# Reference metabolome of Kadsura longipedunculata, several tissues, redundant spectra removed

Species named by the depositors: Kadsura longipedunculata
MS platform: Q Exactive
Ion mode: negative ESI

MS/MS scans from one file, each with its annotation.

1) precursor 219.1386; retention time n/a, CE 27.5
219.1386 100 precursor
204.1150 36 C13H16O2-•
203.1073 11 C13H15O2- loss of CH4
201.1279 11 C14H17O- loss of H2O
111.0441 5
189.0916 4 C12H13O2- loss of C2H6
205.1187 4
161.0963 4 C11H13O- loss of C3H6O
163.0755 4 C10H11O2- loss of C4H8
148.0520 3
125.0598 2 C7H9O2- loss of C7H10
204.0788 1
83.0490 1
189.1280 1
202.1314 1
188.0841 1
ID: Ion C14H19O2-, likely [M-H]- of C14H20O2; structure open. Estimated probability 0.99.
Ranked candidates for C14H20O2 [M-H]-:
18% CC1=C2C(CC1=O)CC1(O)CCC(C)(C)C21
6% CC1(C)CCC=CC2=C(O)C(=O)CCC21C
5% CC1=CC(=O)C2(C)CC(C)=C(C)CC2C1O
71% none of these

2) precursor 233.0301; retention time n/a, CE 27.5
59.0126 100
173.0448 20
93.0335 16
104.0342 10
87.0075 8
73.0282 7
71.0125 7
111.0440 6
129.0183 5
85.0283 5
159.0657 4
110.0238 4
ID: Not annotated.

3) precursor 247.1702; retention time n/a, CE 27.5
247.1701 100 precursor
203.1435 7 C14H19O- loss of C2H4O
184.0012 1
204.1465 1
231.1394 1 C15H19O2- loss of CH4
71.0126 1
ID: Composition C16H23O2-; not identified further. Estimated probability 0.99.
